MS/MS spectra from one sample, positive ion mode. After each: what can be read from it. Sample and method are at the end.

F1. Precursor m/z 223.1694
95.0856|100 = C7H11+, 81.0701|46 = C6H9+, 107.0855|38 = C8H11+, 109.1012|36 = C8H13+,
123.1168|30 = C9H15+, 163.1481|30 = C12H19+, 165.0547|28, 93.0700|27 = C7H9+,
223.1686|26 = C14H23O2+ (precursor), 58.0656|16, 119.0493|14 = C8H7O+, 121.0648|14 = C8H9O+,
178.1226|12, 121.1012|11 = C9H13+, 67.0546|10 = C5H7+, 205.1589|10 = C14H21O+,
79.0544|9 = C6H7+, 91.0542|7 = C7H7+, 96.0889|7, 163.0393|7,
200.9725|6, 187.1484|6 = C14H19+
Annotation: Ion formula C14H23O2+; adduct and structure open. Estimated probability 0.99. Observed at 129 s.

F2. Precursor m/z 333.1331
149.0598|100 = C9H9O2+, 297.1115|70 = C18H17O4+, 279.1011|45 = C18H15O3+, 123.0440|45 = C7H7O2+,
187.0753|37 = C12H11O2+, 145.0648|21 = C10H9O+, 205.0859|21 = C12H13O3+, 298.1149|15,
280.1046|10, 161.0597|10 = C10H9O2+, 150.0633|10, 173.1284|9,
179.0704|9 = C10H11O3+, 255.1017|8 = C16H15O3+, 251.1067|6 = C17H15O2+, 237.0910|5 = C16H13O2+,
86.0965|5, 188.0788|5, 209.0959|4 = C15H13O+, 227.1066|4 = C15H15O2+
Annotation: Ion formula C18H21O6+; adduct and structure open. Estimated probability 1.00. Observed at 130 s.

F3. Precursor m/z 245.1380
121.1012|100 = C9H13+, 191.1067|28 = C12H15O2+, 163.1119|25 = C11H15O+, 181.1223|18 = C11H17O2+,
227.1278|15 = C12H19O4+, 72.0811|13, 122.1045|11, 86.0966|10,
209.1164|9 = C12H17O3+, 146.1175|9, 149.0961|6 = C10H13O+, 119.0855|6 = C9H11+,
223.0279|6, 135.1169|5 = C10H15+, 145.1013|4 = C11H13+
Annotation: Likely formula C12H20O5 ([M+H]+, ion C12H21O5+). Estimated probability 0.99. Observed at 132 s.

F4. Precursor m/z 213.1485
135.1168|100 = C10H15+, 136.1202|12, 133.1012|10 = C10H13+, 195.1380|10 = C12H19O2+,
177.1275|10 = C12H17O+, 149.1326|7 = C11H17+, 93.0700|6 = C7H9+, 79.0544|5 = C6H7+,
125.0597|4 = C7H9O2+
Annotation: Ion formula C12H21O3+; adduct and structure open. Estimated probability 1.00. Observed at 133 s.

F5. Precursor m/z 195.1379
135.1168|100 = C10H15+, 93.0700|13 = C7H9+, 136.1202|12, 79.0544|10 = C6H7+,
133.1012|9 = C10H13+, 177.1274|7 = C12H17O+, 107.0856|6 = C8H11+, 195.1376|6 = C12H19O2+ (precursor),
149.1326|5 = C11H17+, 125.0598|4 = C7H9O2+
Annotation: Ion formula C12H19O2+; adduct and structure open. Estimated probability 1.00. Observed at 133 s.

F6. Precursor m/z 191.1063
163.1119|100 = C11H15O+, 146.0601|87, 135.1169|42 = C10H15+, 145.1012|31 = C11H13+,
191.1063|30 = C12H15O2+ (precursor), 131.0855|30 = C10H11+, 149.0963|23 = C10H13O+, 119.0856|22 = C9H11+,
167.9771|20, 164.1158|15, 93.0700|15 = C7H9+, 79.0543|14 = C6H7+,
107.0855|14 = C8H11+, 139.9822|13, 133.0649|10 = C9H9O+, 173.0960|9 = C12H13O+,
67.0546|7 = C5H7+, 121.1010|7 = C9H13+, 116.9662|7, 105.0700|6 = C8H9+,
91.0542|6 = C7H7+, 81.0700|5 = C6H9+
Annotation: Ion formula C12H15O2+; adduct and structure open. Estimated probability 0.99. Observed at 133 s.

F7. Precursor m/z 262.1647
121.1012|100 = C9H13+, 227.1279|51 = C12H19O4+, 191.1067|29 = C12H15O2+, 181.1224|28 = C11H17O2+,
163.1118|19 = C11H15O+, 209.1175|15 = C12H17O3+, 122.1046|10, 228.1311|8,
119.0857|6 = C9H11+, 192.1104|5, 149.1327|4 = C11H17+, 135.1166|4 = C10H15+,
145.1013|4 = C11H13+
Annotation: Likely formula C12H20O5 ([M+NH4]+, ion C12H24NO5+). Estimated probability 0.97. Observed at 133 s.

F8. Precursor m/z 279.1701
86.0966|100 = C5H12N+, 120.0808|87 = C8H10N+, 166.0864|11 = C9H12NO2+, 279.1701|9 = C15H23N2O3+ (precursor),
121.0842|8, 87.0999|5
Annotation: Putatively H-Leu-Phe-OH (C15H22N2O3, [M+H]+): c1ccccc1CC(NC(=O)C(N)CC(C)C)C(=O)O Ambiguous: H-Phe-Leu-OH (CC(C)CC(NC(=O)C(N)Cc1ccccc1)C(=O)O) fits too. Observed at 134 s.

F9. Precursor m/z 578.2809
578.2800|100 = C25H41N5NaO9+ (precursor), 481.2296|18, 70.0655|16 = C4H8N+, 86.0964|12 = C5H12N+,
84.0809|10 = C5H10N+, 338.1690|10, 72.0811|10 = C4H10N+, 534.2543|9,
138.0527|9 = C5H9NNaO2+, 334.1730|8, 294.1418|8, 116.0708|8 = C5H10NO2+,
437.2011|7, 235.1052|4, 120.0806|4 = C8H10N+, 267.0947|4,
110.0710|4 = C5H8N3+, 239.0996|4, 285.1036|3, 560.2721|3 = C25H39N5NaO8+,
223.0690|3 = C8H12N2NaO4+, 84.0445|3 = C4H6NO+
Annotation: Likely formula C25H41N5O9 ([M+Na]+, ion C25H41N5NaO9+). Estimated probability 0.90. Observed at 135 s.

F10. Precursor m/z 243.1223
179.1067|100 = C11H15O2+, 119.0855|76 = C9H11+, 165.0911|61 = C10H13O2+, 161.0962|37 = C11H13O+,
137.0961|21 = C9H13O+, 207.1016|18 = C12H15O3+, 133.1012|18 = C10H13+, 189.0910|16 = C12H13O2+,
180.1100|13, 225.1122|13 = C12H17O4+, 120.0888|8, 166.0944|8,
147.0804|8 = C10H11O+, 125.0597|6 = C7H9O2+, 117.0699|6 = C9H9+, 91.0542|6 = C7H7+,
162.0995|5
Annotation: Ion formula C12H19O5+; adduct and structure open. Estimated probability 1.00. Observed at 136 s.

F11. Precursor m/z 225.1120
119.0855|100 = C9H11+, 179.1066|40 = C11H15O2+, 161.0962|33 = C11H13O+, 165.0910|32 = C10H13O2+,
137.0961|29 = C9H13O+, 133.1011|23 = C10H13+, 91.0542|12 = C7H7+, 120.0888|10,
117.0699|8 = C9H9+, 147.0804|8 = C10H11O+, 189.0909|7 = C12H13O2+, 125.0597|6 = C7H9O2+,
180.1100|5, 162.0995|4, 166.0944|4
Annotation: Ion formula C12H17O4+; adduct and structure open. Estimated probability 1.00. Observed at 136 s.

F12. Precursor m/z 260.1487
179.1067|100 = C11H15O2+, 165.0910|56 = C10H13O2+, 225.1122|50 = C12H17O4+, 119.0855|37 = C9H11+,
207.1016|28 = C12H15O3+, 161.0962|24 = C11H13O+, 243.1225|18 = C12H19O5+, 189.0910|16 = C12H13O2+,
180.1100|14, 137.0961|9 = C9H13O+, 133.1012|8 = C10H13+, 226.1157|8,
166.0944|7, 147.0803|4 = C10H11O+, 208.1052|4
Annotation: Likely formula C12H18O5 ([M+NH4]+, ion C12H22NO5+). Estimated probability 0.98. Observed at 136 s.

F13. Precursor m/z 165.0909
119.0856|100 = C9H11+, 137.0961|28 = C9H13O+, 91.0543|28 = C7H7+, 124.0870|11,
120.0890|11, 120.0807|7, 147.0806|6 = C10H11O+, 165.0910|5 = C10H13O2+ (precursor)
Annotation: Ion formula C10H13O2+; adduct and structure open. Estimated probability 1.00. May be an in-source fragment of F10. Observed at 137 s.

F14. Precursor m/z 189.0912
161.0963|100 = C11H13O+, 189.0909|57 = C12H13O2+ (precursor), 91.0542|25 = C7H7+, 133.1011|21 = C10H13+,
117.0699|20 = C9H9+, 143.0856|18 = C11H11+, 162.0550|17, 162.0995|14,
147.0807|12 = C10H11O+, 105.0702|11 = C8H9+, 119.0858|11 = C9H11+, 72.0812|10,
145.1014|10 = C11H13+, 84.0447|9, 130.0247|9, 118.0860|9,
171.0802|8 = C12H11O+, 132.0809|8, 73.0288|8 = C3H5O2+, 104.0451|8,
133.0647|6 = C9H9O+, 121.9665|5
Annotation: Ion formula C12H13O2+; adduct and structure open. Estimated probability 0.99. Observed at 138 s.

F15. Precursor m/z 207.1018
161.0962|100 = C11H13O+, 119.0855|64 = C9H11+, 189.0910|35 = C12H13O2+, 133.1012|32 = C10H13+,
84.9598|27, 179.1066|24 = C11H15O2+, 125.0598|23 = C7H9O2+, 91.0543|23 = C7H7+,
120.0808|22, 117.0698|20 = C9H9+, 105.0699|20 = C8H9+, 207.1008|17 = C12H15O3+ (precursor),
143.0857|16 = C11H11+, 163.1117|15 = C11H15O+, 149.0597|13 = C9H9O2+, 162.1013|12,
143.9968|11, 147.0803|10 = C10H11O+, 79.0544|7 = C6H7+, 93.0700|7 = C7H9+,
166.0863|7, 109.0284|6 = C6H5O2+
Annotation: Formula only (level 4): ion C12H15O3+; adduct uncertain. Co-elutes with F10, which gives this ion as a fragment: possibly formed in the source. Observed at 138 s.

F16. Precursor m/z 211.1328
133.1012|100 = C10H13+, 151.1118|64 = C10H15O+ from *C1CCC(=O)C1CC=CCC, 193.1224|31 = C12H17O2+, 147.1168|27 = C11H15+,
211.1321|25 = C12H19O3+ (precursor), 155.0703|19 = C8H11O3+ from *CC1C(=O)CCC1CC(=O)O, 175.1118|19 = C12H15O+, 93.0699|15 = C7H9+,
91.0543|15 = C7H7+, 134.1047|15, 69.0703|14 = C5H9+ from *CC=CCC, 124.0756|14,
105.0699|13 = C8H9+, 122.1047|12, 131.0854|11 = C10H11+, 119.0857|10 = C9H11+,
71.0494|10 = C4H7O+, 121.1013|9 = C9H13+, 81.0700|9 = C6H9+, 152.1155|9,
67.0546|8 = C5H7+, 109.0646|8 = C7H9O+
Annotation: Jasmonic acid, C12H18O3, [M+H]+, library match (level 2). SMILES CCC=CCC1C(=O)CCC1CC(=O)O. Observed at 138 s.

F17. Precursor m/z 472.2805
206.1176|100 = C12H16NO2+, 472.2806|99 = C26H38N3O5+ (precursor), 72.0811|93 = C4H10N+, 236.1281|93 = C13H18NO3+,
137.0597|21 = C8H9O2+, 235.1441|18 = C13H19N2O2+, 205.1336|18 = C12H17N2O+, 107.0491|13 = C7H7O+,
237.1316|12, 207.1211|12, 455.2542|9 = C26H35N2O5+, 306.2171|9 = C17H28N3O2+,
277.1890|8, 112.1121|8 = C7H14N+, 179.0702|8 = C10H11O3+, 276.2065|7 = C16H26N3O+,
220.1341|7 = C13H18NO2+, 250.1435|7 = C14H20NO3+, 307.1980|6, 149.0598|6 = C9H9O2+,
100.0757|6 = C5H10NO+, 294.2169|6 = C16H28N3O2+
Annotation: Likely formula C26H37N3O5 ([M+H]+, ion C26H38N3O5+). Likely class: Phenols. Estimated probability 0.94. Observed at 141 s.
Possible structures for C26H37N3O5 [M+H]+ (probability): COc1cc(CCC(=O)NCCCN(CCCCN)C(=O)CCc2ccc(O)cc2)ccc1O (in silico) 0.12 | COc1cc(CCC(=O)N(CCCCN)CCCNC(=O)CCc2ccc(O)cc2)ccc1O (in silico) 0.05 | other 0.83

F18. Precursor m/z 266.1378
100.0757|100 = C5H10NO+, 118.0863|38 = C5H12NO2+, 107.0492|30 = C7H7O+, 72.0811|24 = C4H10N+,
266.1384|10 = C14H20NO4+ (precursor), 206.0815|7 = C11H12NO3+, 101.0791|5, 87.0441|5 = C4H7O2+,
249.1485|4
Annotation: Ion formula C14H20NO4+; adduct and structure open. Estimated probability 1.00. Observed at 141 s.

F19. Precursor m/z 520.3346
89.0598|100 = C4H9O2+, 133.0859|56 = C6H13O3+, 70.0654|19, 177.1122|18 = C8H17O4+,
87.0442|9 = C4H7O2+, 86.0967|8, 84.0809|7, 263.1377|6,
503.3075|6 = C22H47O12+, 90.0632|4
Annotation: Ion formula C22H50NO12+; adduct and structure open. Likely class: Organooxygen compounds. Estimated probability 0.98. Observed at 143 s.

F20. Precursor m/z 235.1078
235.1077|100 = C12H15N2O3+ (precursor), 217.0973|75 = C12H13N2O2+, 191.0814|53 = C10H11N2O2+, 189.1022|13 = C11H13N2O+,
147.0916|12 = C9H11N2+, 218.1006|11, 192.0848|7, 177.0547|4 = C10H9O3+,
161.1076|3 = C10H13N2+, 173.0708|3 = C10H9N2O+
Annotation: Ion formula C12H15N2O3+; adduct and structure open. Estimated probability 1.00. Observed at 143 s.

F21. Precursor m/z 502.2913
236.1281|100 = C13H18NO3+, 502.2911|52 = C27H40N3O6+ (precursor), 72.0811|49 = C4H10N+, 137.0597|24 = C8H9O2+,
235.1442|18 = C13H19N2O2+, 237.1315|13, 179.0702|8 = C10H11O3+, 307.1988|8,
306.2165|7 = C17H28N3O2+, 250.1434|6 = C14H20NO3+, 324.2279|6 = C17H30N3O3+, 86.0966|6 = C5H12N+,
100.0755|5 = C5H10NO+, 485.2642|4 = C27H37N2O6+
Annotation: Likely formula C27H39N3O6 ([M+H]+, ion C27H40N3O6+). Likely class: Phenols. Estimated probability 0.97. Observed at 144 s.
Possible structures for C27H39N3O6 [M+H]+ (probability): COc1cc(CCC(=O)NCCCCNCCCNC(=O)CCc2ccc(O)c(OC)c2)ccc1O (in silico) 0.16 | COc1ccc(CCC(=O)NCCCCNCCCNC(=O)CCc2ccc(OC)c(O)c2)cc1O (in silico) 0.03 | other 0.81

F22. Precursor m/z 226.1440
109.1013|100 = C8H13+, 76.0396|33 = C2H6NO2+, 123.1169|31 = C9H15+, 163.1482|27,
107.0856|21 = C8H11+, 121.1012|19 = C9H13+, 226.1438|17 = C12H20NO3+ (precursor), 81.0701|16 = C6H9+,
209.1536|15, 180.1382|15 = C11H18NO+, 69.0703|13 = C5H9+, 93.0699|11 = C7H9+,
67.0547|11 = C5H7+, 151.1118|11 = C10H15O+, 158.0813|8 = C7H12NO3+, 110.1045|8,
170.0811|7 = C8H12NO3+, 95.0856|7 = C7H11+, 135.1170|7 = C10H15+, 163.1117|6 = C11H15O+,
133.1011|5 = C10H13+, 83.0494|5 = C5H7O+
Annotation: Ion formula C12H20NO3+; adduct and structure open. Estimated probability 1.00. Observed at 145 s.

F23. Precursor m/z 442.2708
206.1177|100 = C12H16NO2+, 442.2701|67 = C25H36N3O4+ (precursor), 425.2446|15 = C25H33N2O4+, 220.1333|14 = C13H18NO2+,
149.0599|14 = C9H9O2+, 107.0491|13 = C7H7O+, 207.1210|13, 72.0811|10 = C4H10N+,
426.2468|5, 84.0810|5 = C5H10N+
Annotation: Likely formula C25H35N3O4 ([M+H]+, ion C25H36N3O4+). Estimated probability 0.98. Observed at 147 s.
Possible structures for C25H35N3O4 [M+H]+ (probability): O=C(CCc1ccccc1O)NCCCCNCCCNC(=O)CCc1ccccc1O (in silico) 0.14 | other 0.86

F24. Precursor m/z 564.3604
89.0598|100 = C4H9O2+, 133.0860|59 = C6H13O3+, 177.1122|14 = C8H17O4+, 87.0442|10 = C4H7O2+,
70.0654|10, 86.0965|10, 72.0810|7, 271.0598|6,
84.0810|5, 134.0892|5
Annotation: Ion formula C24H54NO13+; adduct and structure open. Estimated probability 1.00. Observed at 148 s.

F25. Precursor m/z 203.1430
159.1169|100 = C12H15+, 119.0856|79 = C9H11+, 203.1433|17 = C14H19O+ (precursor), 160.1203|13,
120.0889|8, 174.0912|7
Annotation: Ion formula C14H19O+; adduct and structure open. Estimated probability 0.99. Observed at 149 s.

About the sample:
Source: Mus musculus
Acquired on: Q Exactive
Study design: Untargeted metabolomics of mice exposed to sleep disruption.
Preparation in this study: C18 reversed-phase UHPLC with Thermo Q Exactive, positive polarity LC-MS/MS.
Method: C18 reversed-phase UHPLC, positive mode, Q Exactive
Treatment: sleep disruption (group not specified)
Strain: C57BL/6N
Project: ONR MouseStudy
